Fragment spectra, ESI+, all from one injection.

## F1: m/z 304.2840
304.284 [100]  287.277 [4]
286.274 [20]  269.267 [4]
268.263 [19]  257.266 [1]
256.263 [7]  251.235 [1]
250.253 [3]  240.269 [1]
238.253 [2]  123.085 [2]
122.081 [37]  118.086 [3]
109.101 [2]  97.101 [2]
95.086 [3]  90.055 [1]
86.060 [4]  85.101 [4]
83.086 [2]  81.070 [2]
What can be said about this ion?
Ion formula C17H38NO3+; adduct and structure open. (p = 0.96). It comes off at 314 s.
Peak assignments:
- 304.284 C17H38NO3+ (precursor)
- 286.274 C17H36NO2+ loss of H2O
- 268.263 C17H34NO+ loss of 2 H2O
- 256.263 C16H34NO+ loss of CH4O2
- 250.253 C17H32N+ loss of 3 H2O
- 238.253 C16H32N+ loss of CH6O3
- 122.081 C4H12NO3+
- 118.086 C5H12NO2+
- 109.101 C8H13+
- 97.101 C7H13+
- 95.086 C7H11+
- 90.055 C3H8NO2+
- 86.060 C4H8NO+
- 85.101 C6H13+
- 83.086 C6H11+
- 81.070 C6H9+

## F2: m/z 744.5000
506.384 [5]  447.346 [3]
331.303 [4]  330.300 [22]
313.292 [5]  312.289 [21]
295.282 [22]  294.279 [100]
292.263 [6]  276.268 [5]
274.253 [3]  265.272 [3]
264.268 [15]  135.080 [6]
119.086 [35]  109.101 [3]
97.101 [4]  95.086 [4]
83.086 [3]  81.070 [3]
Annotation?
Unassigned. It comes off at 315 s.

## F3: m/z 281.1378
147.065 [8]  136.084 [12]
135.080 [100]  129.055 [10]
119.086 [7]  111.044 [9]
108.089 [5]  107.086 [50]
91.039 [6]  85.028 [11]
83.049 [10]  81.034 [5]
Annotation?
Ion formula C15H21O5+; adduct and structure open. (p = 0.99). It comes off at 318 s.
Peak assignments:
- 147.065 C6H11O4+
- 135.080 C9H11O+
- 129.055 C6H9O3+
- 119.086 C9H11+
- 111.044 C6H7O2+
- 107.086 C8H11+
- 91.039 C3H7O3+
- 85.028 C4H5O2+
- 83.049 C5H7O+
- 81.034 C5H5O+
Candidates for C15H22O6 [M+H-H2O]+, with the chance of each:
- Cc1ccc(C2OC(CO)C(O)C(C(O)CO)O2)cc1C 9%
- Cc1ccc(C2OCC(O)C(C(O)C(O)CO)O2)c(C)c1 5%
- something else 86%

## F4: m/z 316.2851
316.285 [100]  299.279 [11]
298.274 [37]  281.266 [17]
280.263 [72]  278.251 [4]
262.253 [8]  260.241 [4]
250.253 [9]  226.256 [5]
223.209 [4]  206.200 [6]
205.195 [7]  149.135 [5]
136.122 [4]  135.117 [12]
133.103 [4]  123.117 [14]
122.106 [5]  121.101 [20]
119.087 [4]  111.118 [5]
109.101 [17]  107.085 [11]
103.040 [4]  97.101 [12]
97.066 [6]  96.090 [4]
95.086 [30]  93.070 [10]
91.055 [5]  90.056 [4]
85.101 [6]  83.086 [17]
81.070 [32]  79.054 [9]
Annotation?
Ion formula C18H38NO3+; adduct and structure open. (p = 0.99). It comes off at 319 s.
Peak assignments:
- 316.285 C18H38NO3+ (precursor)
- 298.274 C18H36NO2+ loss of H2O
- 280.263 C18H34NO+ loss of 2 H2O
- 262.253 C18H32N+ loss of 3 H2O
- 250.253 C17H32N+ loss of CH6O3
- 205.195 C15H25+
- 109.101 C8H13+
- 107.085 C8H11+
- 103.040 C4H7O3+
- 97.101 C7H13+
- 97.066 C6H9O+
- 95.086 C7H11+
- 93.070 C7H9+
- 91.055 C7H7+
- 90.056 C3H8NO2+
- 85.101 C6H13+
- 83.086 C6H11+
- 81.070 C6H9+
- 79.054 C6H7+

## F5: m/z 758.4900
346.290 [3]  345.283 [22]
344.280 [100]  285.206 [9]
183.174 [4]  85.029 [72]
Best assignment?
Unknown. It comes off at 319 s.

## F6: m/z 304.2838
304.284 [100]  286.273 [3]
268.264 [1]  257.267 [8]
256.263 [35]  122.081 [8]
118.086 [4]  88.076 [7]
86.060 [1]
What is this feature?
Ion formula C17H38NO3+; adduct and structure open. Likely class: Organonitrogen compounds. (p = 1.00). It comes off at 319 s.
Peak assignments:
- 304.284 C17H38NO3+ (precursor)
- 286.273 C17H36NO2+ loss of H2O
- 256.263 C16H34NO+ loss of CH4O2
- 122.081 C4H12NO3+
- 118.086 C5H12NO2+
- 88.076 C4H10NO+

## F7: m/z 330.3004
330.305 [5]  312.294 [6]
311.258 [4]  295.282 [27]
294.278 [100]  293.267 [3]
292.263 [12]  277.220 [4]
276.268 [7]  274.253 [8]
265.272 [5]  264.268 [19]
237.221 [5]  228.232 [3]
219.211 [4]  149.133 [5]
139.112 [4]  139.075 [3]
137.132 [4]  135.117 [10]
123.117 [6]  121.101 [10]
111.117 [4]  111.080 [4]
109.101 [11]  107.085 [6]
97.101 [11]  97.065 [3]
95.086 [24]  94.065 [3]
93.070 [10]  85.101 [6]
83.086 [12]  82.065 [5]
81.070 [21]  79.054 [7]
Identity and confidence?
Likely formula C19H39NO3 ([M+H]+, ion C19H40NO3+). (p = 0.92). It comes off at 321 s.
Peak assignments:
- 294.278 C19H36NO+ loss of 2 H2O
- 276.268 C19H34N+ loss of 3 H2O
- 264.268 C18H34N+ loss of CH6O3
- 237.221 C16H29O+ loss of C3H11NO2
- 219.211 C16H27+
- 111.080 C7H11O+
- 109.101 C8H13+
- 107.085 C8H11+
- 97.101 C7H13+
- 95.086 C7H11+
- 93.070 C7H9+
- 85.101 C6H13+
- 83.086 C6H11+
- 82.065 C5H8N+
- 81.070 C6H9+
- 79.054 C6H7+
Candidates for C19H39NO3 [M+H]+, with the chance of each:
- Penaresidin A, CCC(C)C(O)CCCCCCCCCCC1NC(CO)C1O 5%
- CCC(C)CC(O)CCCCCCCCCC1NC(CO)C1O 3%
- something else 92%

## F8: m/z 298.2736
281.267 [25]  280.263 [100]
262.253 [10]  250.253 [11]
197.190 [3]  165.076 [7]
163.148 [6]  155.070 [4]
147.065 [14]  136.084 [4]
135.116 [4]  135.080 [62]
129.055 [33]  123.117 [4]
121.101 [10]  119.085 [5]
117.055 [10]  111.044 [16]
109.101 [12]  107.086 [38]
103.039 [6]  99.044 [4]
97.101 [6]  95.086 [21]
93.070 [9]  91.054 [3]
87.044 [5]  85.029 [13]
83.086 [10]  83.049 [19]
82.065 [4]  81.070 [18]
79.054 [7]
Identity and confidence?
Ion formula C18H36NO2+; adduct and structure open. (p = 1.00). It comes off at 322 s.
Peak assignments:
- 280.263 C18H34NO+ loss of H2O
- 262.253 C18H32N+ loss of 2 H2O
- 250.253 C17H32N+ loss of CH4O2
- 163.148 C12H19+
- 135.080 C9H11O+
- 119.085 C9H11+
- 111.044 C6H7O2+
- 109.101 C8H13+
- 107.086 C8H11+
- 99.044 C5H7O2+
- 97.101 C7H13+
- 95.086 C7H11+
- 93.070 C7H9+
- 87.044 C4H7O2+
- 85.029 C4H5O2+
- 83.086 C6H11+
- 83.049 C5H7O+
- 81.070 C6H9+
- 79.054 C6H7+

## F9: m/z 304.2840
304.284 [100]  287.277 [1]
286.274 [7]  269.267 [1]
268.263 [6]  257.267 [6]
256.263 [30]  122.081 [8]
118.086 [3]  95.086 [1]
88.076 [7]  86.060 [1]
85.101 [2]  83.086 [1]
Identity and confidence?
Ion formula C17H38NO3+; adduct and structure open. Likely class: Organonitrogen compounds. (p = 1.00). It comes off at 325 s.
Peak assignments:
- 304.284 C17H38NO3+ (precursor)
- 286.274 C17H36NO2+ loss of H2O
- 268.263 C17H34NO+ loss of 2 H2O
- 256.263 C16H34NO+ loss of CH4O2
- 122.081 C4H12NO3+
- 118.086 C5H12NO2+
- 95.086 C7H11+
- 88.076 C4H10NO+
- 86.060 C4H8NO+
- 85.101 C6H13+

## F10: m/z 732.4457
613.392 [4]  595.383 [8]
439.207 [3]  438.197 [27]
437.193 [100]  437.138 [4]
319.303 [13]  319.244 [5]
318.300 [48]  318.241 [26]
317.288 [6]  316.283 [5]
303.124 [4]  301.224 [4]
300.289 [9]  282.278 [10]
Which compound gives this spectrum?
No confident match or formula. It comes off at 327 s.

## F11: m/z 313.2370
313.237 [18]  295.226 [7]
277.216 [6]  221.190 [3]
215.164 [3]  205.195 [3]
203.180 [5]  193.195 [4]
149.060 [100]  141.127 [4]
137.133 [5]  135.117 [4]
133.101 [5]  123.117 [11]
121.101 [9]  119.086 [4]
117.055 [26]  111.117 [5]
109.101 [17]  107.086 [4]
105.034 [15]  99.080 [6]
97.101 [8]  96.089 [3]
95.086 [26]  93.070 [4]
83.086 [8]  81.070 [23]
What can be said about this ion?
Ion formula C18H33O4+; adduct and structure open. (p = 0.98). It comes off at 329 s.
Peak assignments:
- 313.237 C18H33O4+ (precursor)
- 295.226 C18H31O3+ loss of H2O
- 277.216 C18H29O2+ loss of 2 H2O
- 203.180 C15H23+
- 149.060 C9H9O2+
- 141.127 C9H17O+
- 137.133 C10H17+
- 133.101 C10H13+
- 117.055 C5H9O3+
- 111.117 C8H15+
- 109.101 C8H13+
- 105.034 C7H5O+
- 99.080 C6H11O+
- 97.101 C7H13+
- 95.086 C7H11+
- 83.086 C6H11+
- 81.070 C6H9+

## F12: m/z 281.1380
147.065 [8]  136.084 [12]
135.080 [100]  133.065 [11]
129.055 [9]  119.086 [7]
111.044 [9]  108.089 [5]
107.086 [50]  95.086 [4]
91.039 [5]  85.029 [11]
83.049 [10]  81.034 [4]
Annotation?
Ion formula C15H21O5+; adduct and structure open. (p = 0.99). It comes off at 330 s.
Peak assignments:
- 147.065 C6H11O4+
- 135.080 C9H11O+
- 133.065 C9H9O+
- 129.055 C6H9O3+
- 119.086 C9H11+
- 111.044 C6H7O2+
- 107.086 C8H11+
- 91.039 C3H7O3+
- 85.029 C4H5O2+
- 83.049 C5H7O+
- 81.034 C5H5O+
Candidates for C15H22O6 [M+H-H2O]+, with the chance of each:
- Cc1ccc(C2OC(CO)C(O)C(C(O)CO)O2)cc1C 9%
- Cc1ccc(C2OCC(O)C(C(O)C(O)CO)O2)c(C)c1 5%
- something else 86%

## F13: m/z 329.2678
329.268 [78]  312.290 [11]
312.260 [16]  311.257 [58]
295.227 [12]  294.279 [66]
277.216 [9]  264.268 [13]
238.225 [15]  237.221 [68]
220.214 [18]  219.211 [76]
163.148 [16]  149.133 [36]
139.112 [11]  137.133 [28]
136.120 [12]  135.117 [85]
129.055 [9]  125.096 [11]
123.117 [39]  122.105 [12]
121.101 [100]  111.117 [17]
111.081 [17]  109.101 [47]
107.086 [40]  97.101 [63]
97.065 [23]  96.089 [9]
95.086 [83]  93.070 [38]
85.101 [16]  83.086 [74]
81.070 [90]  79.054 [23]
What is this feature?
Likely formula C19H36O4 ([M+H]+, ion C19H37O4+). Likely class: Glycerolipids. (p = 0.98). It comes off at 331 s.
Peak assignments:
- 329.268 C19H37O4+ (precursor)
- 311.257 C19H35O3+ loss of H2O
- 295.227 C18H31O3+ loss of CH6O
- 277.216 C18H29O2+ loss of CH8O2
- 237.221 C16H29O+ loss of C3H8O3
- 219.211 C16H27+
- 163.148 C12H19+
- 139.112 C9H15O+
- 137.133 C10H17+
- 129.055 C6H9O3+
- 125.096 C8H13O+
- 111.117 C8H15+
- 111.081 C7H11O+
- 109.101 C8H13+
- 107.086 C8H11+
- 97.101 C7H13+
- 97.065 C6H9O+
- 95.086 C7H11+
- 93.070 C7H9+
- 85.101 C6H13+
- 83.086 C6H11+
- 81.070 C6H9+
- 79.054 C6H7+

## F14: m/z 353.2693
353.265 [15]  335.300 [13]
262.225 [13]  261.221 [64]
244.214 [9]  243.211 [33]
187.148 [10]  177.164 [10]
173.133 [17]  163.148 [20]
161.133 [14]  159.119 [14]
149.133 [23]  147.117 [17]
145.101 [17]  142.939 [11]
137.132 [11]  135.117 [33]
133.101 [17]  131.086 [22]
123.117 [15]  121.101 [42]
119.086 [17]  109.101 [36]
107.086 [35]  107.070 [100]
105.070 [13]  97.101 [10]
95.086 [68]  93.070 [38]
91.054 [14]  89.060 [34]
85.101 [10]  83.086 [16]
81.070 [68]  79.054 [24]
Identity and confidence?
[M+H]+ of MG 18:3, C21H36O4. (p = 0.90). It comes off at 332 s.
Peak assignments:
- 353.265 C21H37O4+ (precursor)
- 261.221 C18H29O+ loss of C3H8O3
- 243.211 C18H27+
- 187.148 C14H19+
- 177.164 C13H21+
- 173.133 C13H17+
- 163.148 C12H19+
- 161.133 C12H17+
- 147.117 C11H15+
- 145.101 C11H13+
- 137.132 C10H17+
- 133.101 C10H13+
- 131.086 C10H11+
- 119.086 C9H11+
- 109.101 C8H13+
- 107.086 C8H11+
- 107.070 C4H11O3+
- 105.070 C8H9+
- 97.101 C7H13+
- 95.086 C7H11+
- 93.070 C7H9+
- 91.054 C7H7+
- 85.101 C6H13+
- 83.086 C6H11+
- 81.070 C6H9+
- 79.054 C6H7+

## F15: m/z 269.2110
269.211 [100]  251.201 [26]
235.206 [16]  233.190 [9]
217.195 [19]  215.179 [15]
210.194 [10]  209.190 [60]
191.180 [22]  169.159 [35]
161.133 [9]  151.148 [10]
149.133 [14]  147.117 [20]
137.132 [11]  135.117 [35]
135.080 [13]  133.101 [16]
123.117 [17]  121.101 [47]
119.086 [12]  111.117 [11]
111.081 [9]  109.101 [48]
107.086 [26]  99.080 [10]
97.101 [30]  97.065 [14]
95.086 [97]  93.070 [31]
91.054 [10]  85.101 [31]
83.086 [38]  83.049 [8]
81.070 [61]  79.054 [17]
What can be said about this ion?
Ion formula C16H29O3+; adduct and structure open. (p = 0.98). It comes off at 334 s.
Peak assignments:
- 269.211 C16H29O3+ (precursor)
- 251.201 C16H27O2+ loss of H2O
- 233.190 C16H25O+ loss of 2 H2O
- 215.179 C16H23+ loss of 3 H2O
- 209.190 C14H25O+ loss of C2H4O2
- 191.180 C14H23+ loss of C2H6O3
- 169.159 C11H21O+
- 151.148 C11H19+
- 147.117 C11H15+
- 137.132 C10H17+
- 135.080 C9H11O+
- 133.101 C10H13+
- 119.086 C9H11+
- 111.117 C8H15+
- 111.081 C7H11O+
- 109.101 C8H13+
- 107.086 C8H11+
- 99.080 C6H11O+
- 97.101 C7H13+
- 97.065 C6H9O+
- 95.086 C7H11+
- 93.070 C7H9+
- 91.054 C7H7+
- 85.101 C6H13+
- 83.086 C6H11+
- 83.049 C5H7O+
- 81.070 C6H9+
- 79.054 C6H7+

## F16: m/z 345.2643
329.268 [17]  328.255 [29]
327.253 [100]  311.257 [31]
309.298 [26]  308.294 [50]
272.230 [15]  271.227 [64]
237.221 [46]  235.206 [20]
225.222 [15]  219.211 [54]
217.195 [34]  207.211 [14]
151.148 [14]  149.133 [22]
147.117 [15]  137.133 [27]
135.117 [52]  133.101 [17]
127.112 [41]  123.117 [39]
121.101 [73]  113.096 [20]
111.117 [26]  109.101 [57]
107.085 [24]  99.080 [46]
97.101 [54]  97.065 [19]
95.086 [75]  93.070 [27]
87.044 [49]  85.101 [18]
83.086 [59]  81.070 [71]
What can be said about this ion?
Likely formula C19H36O5 ([M+H]+, ion C19H37O5+). (p = 0.91). It comes off at 337 s.
Peak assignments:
- 327.253 C19H35O4+ loss of H2O
- 271.227 C16H31O3+ loss of C3H6O2
- 237.221 C16H29O+
- 235.206 C16H27O+
- 225.222 C15H29O+
- 219.211 C16H27+
- 217.195 C16H25+
- 207.211 C15H27+
- 151.148 C11H19+
- 147.117 C11H15+
- 137.133 C10H17+
- 133.101 C10H13+
- 127.112 C8H15O+
- 113.096 C7H13O+
- 111.117 C8H15+
- 109.101 C8H13+
- 107.085 C8H11+
- 99.080 C6H11O+
- 97.101 C7H13+
- 97.065 C6H9O+
- 95.086 C7H11+
- 93.070 C7H9+
- 87.044 C4H7O2+
- 85.101 C6H13+
- 83.086 C6H11+
- 81.070 C6H9+

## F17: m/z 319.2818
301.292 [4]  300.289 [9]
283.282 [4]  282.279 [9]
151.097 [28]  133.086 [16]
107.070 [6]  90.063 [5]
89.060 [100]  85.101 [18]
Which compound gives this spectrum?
Likely formula C18H38O4 ([M+H]+, ion C18H39O4+). Likely class: Organooxygen compounds. (p = 0.94). It comes off at 339 s.
Peak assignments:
- 151.097 C6H15O4+
- 107.070 C4H11O3+
- 85.101 C6H13+
Candidates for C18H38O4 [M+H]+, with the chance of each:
- Triethylene Glycol Monododecyl Ether, CCCCCCCCCCCCOCCOCCOCCO 30%
- something else 70%

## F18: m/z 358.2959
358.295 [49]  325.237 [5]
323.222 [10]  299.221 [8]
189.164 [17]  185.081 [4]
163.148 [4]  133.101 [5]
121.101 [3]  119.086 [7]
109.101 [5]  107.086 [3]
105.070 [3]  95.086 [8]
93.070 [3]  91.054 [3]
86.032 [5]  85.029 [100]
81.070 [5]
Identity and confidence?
[M+H]+ of CAR 13:0, C20H39NO4 (rule-based lipid annotation). Branching and the place of the chain on the backbone are not determined. It comes off at 339 s.
Peak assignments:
- 358.295 C20H40NO4+ (precursor)
- 299.221 C17H31O4+ loss of C3H9N
- 189.164 C14H21+
- 163.148 C12H19+
- 133.101 C10H13+
- 119.086 C9H11+
- 109.101 C8H13+
- 95.086 C7H11+
- 85.029 C4H5O2+
- 81.070 C6H9+

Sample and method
Organisms in the study include: Homo sapiens, Propionibacterium acnes
Instrument: Q Exactive
Preparation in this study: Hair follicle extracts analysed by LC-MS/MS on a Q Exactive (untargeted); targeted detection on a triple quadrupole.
Material: hair follicle extract
Data set: hair follicles propimycin detection
MassIVE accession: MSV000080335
